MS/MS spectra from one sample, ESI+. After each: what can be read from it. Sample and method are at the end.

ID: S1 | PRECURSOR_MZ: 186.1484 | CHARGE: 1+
169.0852,6.77
168.0643,8.42
151.1117,29.99 (C10H15O+ (H2O + NH3 lost))
151.0753,10.51
140.0700,9.93
133.1008,57.75 (C10H13+ (2 H2O + NH3 lost))
126.0546,7.66
123.1166,40.06 (C9H15+ (CH5NO2 lost))
123.0801,21.03 (C8H11O+ (C2H9NO lost))
119.9752,18.43
109.1014,44.88 (C8H13+ (C2H7NO2 lost))
109.0649,10.01 (C7H9O+ (C3H11NO lost))
107.0856,43.99 (C8H11+ (C2H9NO2 lost))
105.0699,18.94 (C8H9+ (C2H11NO2 lost))
104.1072,9.10
99.0806,7.78 (C6H11O+ (C4H9NO lost))
97.0650,7.80 (C6H9O+ (C4H11NO lost))
95.0858,23.29 (C7H11+ (C3H9NO2 lost))
93.0702,100.00 (C7H9+ (C3H11NO2 lost))
91.0542,16.74 (C7H7+ (C3H13NO2 lost))
85.0287,8.73 (C4H5O2+)
83.0859,8.14 (C6H11+)
81.0703,40.24 (C6H9+)
79.0544,7.54 (C6H7+)
71.0498,6.92 (C4H7O+)
69.0702,8.35 (C5H9+)
67.0547,27.71 (C5H7+)
59.0497,30.08 (C3H7O+)
-> Likely formula C10H16O2 ([M+NH4]+, ion C10H20NO2+). Confidence 1.00. It comes off at 2.9 min.
Candidates for C10H16O2 [M+NH4]+, with the chance of each: UNII-X12NB2ST6R, CCC=CCCC1CCC(=O)O1: 0.17; Jasmine lactone, CCC=CCC1CCCC(=O)O1: 0.05; none of these: 0.78

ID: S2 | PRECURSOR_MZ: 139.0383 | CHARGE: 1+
139.0389,9.50 (precursor)
121.1009,15.32
121.0283,11.29 (C7H5O2+ (H2O lost))
111.0807,4.62
111.0441,100.00 (C6H7O2+ (CO lost))
111.0079,5.57 (C5H3O3+ (C2H4 lost))
98.9844,33.20
97.0651,8.58
95.0859,9.30
93.0701,22.84
84.9601,28.27
83.0495,27.66 (C5H7O+ (C2O2 lost))
83.0131,49.78 (C4H3O2+ (C3H4O lost))
81.0704,8.54
79.0546,6.92
69.0705,10.47
69.0340,4.51 (C4H5O+ (C3H2O2 lost))
68.9976,12.59 (C3HO2+ (C4H6O lost))
67.0548,4.75 (C5H7+ (C2O3 lost))
56.9655,6.40
55.0186,6.27 (C3H3O+ (C4H4O2 lost))
-> The ion is C7H7O3+. Confidence 0.99. It comes off at 2.8 min.

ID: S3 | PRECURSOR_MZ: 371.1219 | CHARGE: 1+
285.0089,18.33
268.9776,9.00
249.0950,9.54
248.0909,100.00 (C13H14NO4+)
202.0855,20.81 (C12H12NO2+)
147.0440,11.76 (C9H7O2+)
141.0180,12.01 (C6H5O4+)
111.0443,4.84 (C6H7O2+)
101.0600,4.96 (C5H9O2+)
91.0578,11.30
73.0473,26.39
70.0658,4.17 (C4H8N+)
-> The ion is C19H19N2O6+. Class: Carboxylic acids and derivatives. Confidence 0.99. It comes off at 4.1 min.

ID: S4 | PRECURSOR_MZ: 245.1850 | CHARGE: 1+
218.1734,4.85
217.1694,30.40
200.0915,4.85
187.0958,8.51
170.9136,7.46
127.0152,11.33
125.0231,18.81 (C6H5O3+)
113.0346,4.72 (C4H5N2O2+)
98.9843,17.79
86.0967,100.00 (C5H12N+)
85.0288,46.04 (C4H5O2+)
84.0811,4.30 (C5H10N+)
69.0704,9.20 (C5H9+)
60.0813,5.11 (C3H10N+)
-> Likely formula C12H24N2O3 ([M+H]+, ion C12H25N2O3+). Confidence 0.95. It comes off at 2.9 min.
Candidates for C12H24N2O3 [M+H]+, with the chance of each: Isoleucylisoleucine, CCC(C)C(N)C(=O)NC(C(=O)O)C(C)CC: 0.06; Leucylleucine, CC(C)CC(N)C(=O)NC(CC(C)C)C(=O)O: 0.04; none of these: 0.90

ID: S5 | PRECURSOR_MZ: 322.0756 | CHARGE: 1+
276.0710,4.28 (C10H14NO8+ (CH2O2 lost))
258.0600,12.34 (C10H12NO7+ (CH2O2 + H2O lost))
240.0494,23.50 (C10H10NO6+ (CH6O4 lost))
222.0390,17.86 (C10H8NO5+)
213.0577,5.89
212.0546,100.00 (C9H10NO5+)
195.0473,4.69
194.0442,73.05 (C9H8NO4+)
184.0592,4.81 (C8H10NO4+)
176.0338,5.66 (C9H6NO3+)
174.0392,14.88 (C6H8NO5+)
166.0492,7.76 (C8H8NO3+)
156.0286,16.05 (C6H6NO4+)
152.0339,4.91 (C7H6NO3+)
138.0182,5.32 (C6H4NO3+)
130.0495,27.51 (C5H8NO3+)
102.0550,14.22 (C4H8NO2+)
85.0287,9.31 (C4H5O2+)
84.0447,70.65 (C4H6NO+)
-> Likely formula C11H15NO10 ([M+H]+, ion C11H16NO10+). Class: Carboxylic acids and derivatives. Confidence 1.00. It comes off at 2.1 min.
Candidates for C11H15NO10 [M+H]+, with the chance of each: O=C(O)CCC(NC(=O)CC(O)(CC(=O)O)C(=O)O)C(=O)O: 0.30; O=C(O)CCC(NC(=O)C(O)(CC(=O)O)CC(=O)O)C(=O)O: 0.23; NC(CCC(=O)O)C(=O)OC(CC(=O)O)(CC(=O)O)C(=O)O: 0.05; none of these: 0.42

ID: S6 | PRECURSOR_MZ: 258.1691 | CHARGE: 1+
258.1690,34.57 (precursor)
212.0917,11.61
199.0954,27.56 (C10H15O4+ (C3H9N lost))
128.0703,19.31 (C6H10NO2+)
97.0651,4.69 (C6H9O+)
85.0287,100.00 (C4H5O2+)
60.0813,4.85 (C3H10N+)
-> acylcarnitine; CAR 6:1; C13H23NO4; [M+H]+. It comes off at 2.8 min.

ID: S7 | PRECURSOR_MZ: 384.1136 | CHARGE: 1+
253.0747,12.35
252.0719,100.00 (C9H10N5O4+)
234.0622,8.16
184.0631,14.67
127.0156,14.48
104.1069,11.15
98.9843,21.94
-> Formula C14H17N5O8, ion [M+H]+. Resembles S-N6-succinyladenosine (c1nc(NC(CC(=O)O)C(=O)O)c2ncn(C3OC(CO)C(O)C3O)c2n1) but not peak for peak; possibly an isomer. It comes off at 2.4 min.

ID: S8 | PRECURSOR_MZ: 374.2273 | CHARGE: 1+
374.2271,49.37 (precursor)
358.2029,12.38
357.2006,57.81 (C17H29N2O6+ (NH3 lost))
286.1474,7.37
285.1435,100.00 (C13H21N2O5+ (C4H11NO lost))
252.0867,6.41
200.0910,28.17 (C9H14NO4+)
147.1491,12.65 (C7H19N2O+)
132.0288,5.04 (C4H6NO4+)
130.1229,4.60 (C7H16NO+)
98.9845,4.29
73.0473,4.30
-> Best ion formula, uncertain: C17H32N3O6+. Confidence 0.84. It comes off at 3.4 min.

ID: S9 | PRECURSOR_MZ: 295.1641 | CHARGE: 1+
295.1643,24.38 (precursor)
244.9887,4.64
226.9403,4.62
171.1377,4.06 (C10H19O2+)
170.9138,4.14
158.0531,13.62
157.0490,100.00 (C7H9O4+)
149.0232,12.82 (C8H5O3+)
136.0753,30.96 (C8H10NO+)
133.0492,4.35 (C5H9O4+)
129.0183,11.51 (C5H5O4+)
115.0392,13.64 (C5H7O3+)
-> Best ion formula, uncertain: C15H23N2O4+. Confidence 0.57. It comes off at 3.5 min.
Candidates for C15H22N2O4 [M+H]+, with the chance of each: H-Tyr-Ile-OH, CCC(C)C(NC(=O)C(N)Cc1ccc(O)cc1)C(=O)O: 0.10; H-Tyr-Leu-OH, CC(C)CC(NC(=O)C(N)Cc1ccc(O)cc1)C(=O)O: 0.09; none of these: 0.81

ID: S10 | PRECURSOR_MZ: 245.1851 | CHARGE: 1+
229.0863,4.36
217.1703,5.64
170.9133,4.12
134.0806,4.01 (C5H12NO3+)
125.0230,65.82 (C6H5O3+)
111.0440,5.07 (C6H7O2+)
86.0967,100.00 (C5H12N+)
85.0287,11.11 (C4H5O2+)
-> Likely formula C12H24N2O3 ([M+H]+, ion C12H25N2O3+). Confidence 0.91. It comes off at 3.3 min.
Candidates for C12H24N2O3 [M+H]+, with the chance of each: Isoleucylisoleucine, CCC(C)C(N)C(=O)NC(C(=O)O)C(C)CC: 0.06; Leucylleucine, CC(C)CC(N)C(=O)NC(CC(C)C)C(=O)O: 0.04; none of these: 0.90

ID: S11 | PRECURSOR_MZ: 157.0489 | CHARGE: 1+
157.0492,14.86 (precursor)
139.1109,6.16
139.0749,8.23
139.0385,34.47 (C7H7O3+ (H2O lost))
139.0020,6.55
121.1009,5.75
112.0758,4.10
111.9685,5.94
111.0804,9.46
111.0440,100.00 (C6H7O2+ (CH2O2 lost))
111.0074,5.34 (C5H3O3+ (C2H6O lost))
106.9921,6.54
97.1012,4.97
97.0649,14.93
97.0286,43.14 (C5H5O2+ (C2H4O2 lost))
95.0858,6.86
95.0494,4.75 (C6H7O+ (CH2O3 lost))
93.0701,10.16
83.0496,8.16 (C5H7O+ (C2H2O3 lost))
83.0131,26.00 (C4H3O2+ (C3H6O2 lost))
81.0704,6.17
69.0704,13.26 (C5H9+ (C2O4 lost))
69.0340,5.46 (C4H5O+ (C3H4O3 lost))
68.9976,4.26 (C3HO2+ (C4H8O2 lost))
-> The ion is C7H9O4+. Confidence 1.00. It comes off at 2.9 min.

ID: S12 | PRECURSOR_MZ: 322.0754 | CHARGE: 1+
258.0605,13.00 (C10H12NO7+ (CH2O2 + H2O lost))
240.0494,30.00 (C10H10NO6+ (CH6O4 lost))
222.0392,18.68 (C10H8NO5+)
214.9897,4.39
213.0579,5.69
212.0546,100.00 (C9H10NO5+)
195.0475,6.27
194.0443,81.69 (C9H8NO4+)
193.0716,13.60
184.0606,5.25 (C8H10NO4+)
176.0340,5.47 (C9H6NO3+)
174.0393,16.14 (C6H8NO5+)
166.0495,8.00 (C8H8NO3+)
156.0287,18.58 (C6H6NO4+)
138.0181,6.03 (C6H4NO3+)
130.0496,27.22 (C5H8NO3+)
129.0182,4.44 (C5H5O4+)
102.0550,15.45 (C4H8NO2+)
85.0289,7.96 (C4H5O2+)
84.0447,79.15 (C4H6NO+)
81.0340,4.32 (C5H5O+)
-> Likely formula C11H15NO10 ([M+H]+, ion C11H16NO10+). Class: Carboxylic acids and derivatives. Confidence 0.99. It comes off at 2.7 min.
Candidates for C11H15NO10 [M+H]+, with the chance of each: O=C(O)CCC(NC(=O)CC(O)(CC(=O)O)C(=O)O)C(=O)O: 0.30; O=C(O)CCC(NC(=O)C(O)(CC(=O)O)CC(=O)O)C(=O)O: 0.23; NC(CCC(=O)O)C(=O)OC(CC(=O)O)(CC(=O)O)C(=O)O: 0.05; none of these: 0.42

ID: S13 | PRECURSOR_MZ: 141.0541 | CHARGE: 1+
141.0540,27.32 (precursor)
123.1168,7.81
123.0801,10.99
123.0434,10.80 (C7H7O2+ (H2O lost))
113.0596,100.00 (C6H9O2+ (CO lost))
109.0285,6.76 (C6H5O2+ (CH4O lost))
99.0442,5.79 (C5H7O2+ (C2H2O lost))
97.0650,18.31 (C6H9O+ (CO2 lost))
95.0857,41.43
95.0493,27.34 (C6H7O+ (CH2O2 lost))
87.0445,5.49 (C4H7O2+ (C3H2O lost))
85.0287,20.56 (C4H5O2+ (C3H4O lost))
83.0494,21.25 (C5H7O+ (C2H2O2 lost))
81.0702,19.70
81.0339,9.42 (C5H5O+ (C2H4O2 lost))
79.0547,7.30 (C6H7+ (CH2O3 lost))
71.0496,18.15 (C4H7O+ (C3H2O2 lost))
69.0340,5.50 (C4H5O+ (C3H4O2 lost))
67.0547,32.98 (C5H7+ (C2H2O3 lost))
55.0548,5.43 (C4H7+ (C3H2O3 lost))
55.0185,5.83 (C3H3O+ (C4H6O2 lost))
-> The ion is C7H9O3+. Confidence 1.00. It comes off at 2.4 min.

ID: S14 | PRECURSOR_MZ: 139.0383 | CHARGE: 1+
139.0388,7.06 (precursor)
121.1011,13.90
121.0759,7.26
121.0284,11.42 (C7H5O2+ (H2O lost))
111.0441,100.00 (C6H7O2+ (CO lost))
111.0076,9.91 (C5H3O3+ (C2H4 lost))
98.9844,95.46
97.0651,7.87
95.0858,9.68
93.0702,17.13
84.9600,12.81
83.0495,27.51 (C5H7O+ (C2O2 lost))
83.0131,44.04 (C4H3O2+ (C3H4O lost))
81.0704,9.47
79.0545,7.24
69.0705,9.30
68.9977,18.42 (C3HO2+ (C4H6O lost))
67.0546,4.26 (C5H7+ (C2O3 lost))
55.0186,6.57 (C3H3O+ (C4H4O2 lost))
-> The ion is C7H7O3+. Confidence 0.99. It comes off at 2.5 min.

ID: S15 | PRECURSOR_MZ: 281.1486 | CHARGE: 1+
281.1485,100.00 (precursor)
236.1465,1.48
235.1432,18.71 (C13H19N2O2+ (CH2O2 lost))
184.0631,0.89
176.0702,1.15 (C10H10NO2+)
165.0751,0.91
150.0261,3.28
149.0229,3.08 (C8H5O3+)
147.0648,1.51 (C6H11O4+)
134.0598,1.62 (C8H8NO+)
129.0544,1.19 (C6H9O3+)
120.0808,1.17 (C8H10N+)
111.0440,1.01 (C6H7O2+)
72.0811,1.03 (C4H10N+)
69.0340,3.63 (C4H5O+)
60.0814,2.17 (C3H10N+)
-> Best ion formula, uncertain: C14H21N2O4+. This ion alone may not settle the call. Confidence 0.76. It comes off at 2.1 min.

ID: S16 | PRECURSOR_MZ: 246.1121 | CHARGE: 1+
229.0850,13.54 (C14H13O3+ (NH3 lost))
155.0576,8.39
134.0808,7.64
125.0231,100.00 (C6H5O3+)
86.0968,42.07
85.0289,10.31 (C4H5O2+)
-> The ion is C14H16NO3+. Confidence 0.99. It comes off at 3.4 min.

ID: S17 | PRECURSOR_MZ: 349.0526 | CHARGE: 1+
268.8899,8.78
250.8800,5.46
223.1798,21.55
175.1188,6.62
148.0602,6.04 (C5H10NO4+)
137.0453,100.00
136.0612,22.40 (C4H10NO4+)
130.0498,4.99 (C5H8NO3+)
129.1382,24.38
120.0809,5.93 (C8H10N+)
98.9842,9.89 (H4O4P+)
97.0285,10.61 (C5H5O2+)
95.0493,12.05 (C6H7O+)
67.0547,4.70 (C5H7+)
-> Likely formula C10H13N4O8P ([M+H]+, ion C10H14N4O8P+). Confidence 0.97. It comes off at 2.3 min.
Candidates for C10H13N4O8P [M+H]+, with the chance of each: Inosine-5'-monophosphate, O=c1nc[nH]c2c1ncn2C1OC(COP(=O)(O)O)C(O)C1O: 0.17; O=P(O)(O)OCC1OC(Oc2ncnc3nc[nH]c23)C(O)C1O: 0.03; none of these: 0.80

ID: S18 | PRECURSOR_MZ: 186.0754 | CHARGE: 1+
186.0761,67.93 (precursor)
151.1118,21.59
144.1021,12.78
144.0656,25.43 (C6H10NO3+ (C2H2O lost))
143.0635,13.58
141.0548,14.57 (C7H9O3+ (CH3NO lost))
140.0702,100.00 (C7H10NO2+ (CH2O2 lost))
138.0546,47.69 (C7H8NO2+ (CH4O2 lost))
133.1011,25.95
126.0915,13.21
126.0550,19.41 (C6H8NO2+ (C2H4O2 lost))
123.1168,28.39
121.1015,12.47
111.0810,12.53 (C7H11O+ (CHNO3 lost))
109.1013,28.33
109.0650,13.72 (C7H9O+ (CH3NO3 lost))
107.0857,49.10
104.1072,56.32
98.0605,11.73 (C5H8NO+ (C3H4O3 lost))
97.0650,12.93 (C6H9O+ (C2H3NO3 lost))
95.0858,17.46 (C7H11+ (CHNO4 lost))
93.0701,35.85 (C7H9+ (CH3NO4 lost))
85.0288,13.29 (C4H5O2+)
83.0860,14.23 (C6H11+)
81.0703,26.20 (C6H9+)
81.0339,7.52 (C5H5O+)
79.0547,12.36 (C6H7+)
67.0548,20.90 (C5H7+)
-> The ion is C8H12NO4+. Confidence 0.99. It comes off at 2.2 min.

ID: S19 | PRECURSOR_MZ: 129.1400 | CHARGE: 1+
129.1384,20.62 (precursor)
84.0811,100.00 (C5H10N+ (C2H7N lost))
84.0447,14.86
83.0858,5.81 (C6H11+ (CH6N2 lost))
83.0495,6.42
72.0813,4.73 (C4H10N+ (C3H7N lost))
71.0497,4.81
69.0704,6.40 (C5H9+ (C2H8N2 lost))
68.9976,12.31
55.0549,4.43 (C4H7+ (C3H10N2 lost))
-> Likely formula C7H16N2 ([M+H]+, ion C7H17N2+). Confidence 0.90. It comes off at 2.3 min.

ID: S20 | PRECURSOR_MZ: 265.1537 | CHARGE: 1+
265.1542,100.00 (precursor)
229.1102,2.60
219.1494,26.12 (C13H19N2O+ (CH2O2 lost))
171.0761,2.44 (C7H11N2O3+ (C7H10 lost))
166.0858,2.67 (C9H12NO2+ (C5H9NO lost))
151.0750,2.18 (C9H11O2+)
136.0392,2.83 (C7H6NO2+)
132.1025,3.52 (C6H14NO2+)
130.0864,2.35 (C6H12NO2+)
122.0714,4.95
120.0810,16.81 (C8H10N+)
113.0603,2.64 (C6H9O2+)
111.0442,5.57 (C6H7O2+)
86.0969,3.74 (C5H12N+)
85.0288,5.48 (C4H5O2+)
84.0447,2.73 (C4H6NO+)
72.0814,3.59 (C4H10N+)
70.0293,2.38 (C3H4NO+)
52.9297,1.78
-> The ion is C14H21N2O3+. Confidence 1.00. It comes off at 2.2 min.

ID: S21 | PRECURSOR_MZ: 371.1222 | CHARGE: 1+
285.0093,25.85
268.9789,6.46
249.0953,6.88
248.0910,100.00 (C13H14NO4+)
202.0862,21.47 (C12H12NO2+)
147.0437,12.40 (C9H7O2+)
129.0542,4.07 (C6H9O3+)
113.9369,4.17
111.0448,4.21 (C6H7O2+)
101.0595,5.17 (C5H9O2+)
91.0575,12.94
73.0473,32.01
-> The ion is C19H19N2O6+. Confidence 0.99. It comes off at 4.5 min.

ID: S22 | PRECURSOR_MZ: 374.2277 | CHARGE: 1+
374.2279,48.44 (precursor)
357.2003,71.73 (C17H29N2O6+ (NH3 lost))
285.1434,100.00 (C13H21N2O5+ (C4H11NO lost))
276.0790,7.65
271.9111,7.01
211.1440,8.98 (C11H19N2O2+)
200.0923,36.77 (C9H14NO4+)
147.1493,10.54 (C7H19N2O+)
129.0230,7.26
114.0918,7.16 (C6H12NO+)
-> Best ion formula, uncertain: C17H32N3O6+. Confidence 0.84. It comes off at 3.0 min.

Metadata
The study covers: Bacteria, Fungi
Acquired on: Q Exactive Plus
Study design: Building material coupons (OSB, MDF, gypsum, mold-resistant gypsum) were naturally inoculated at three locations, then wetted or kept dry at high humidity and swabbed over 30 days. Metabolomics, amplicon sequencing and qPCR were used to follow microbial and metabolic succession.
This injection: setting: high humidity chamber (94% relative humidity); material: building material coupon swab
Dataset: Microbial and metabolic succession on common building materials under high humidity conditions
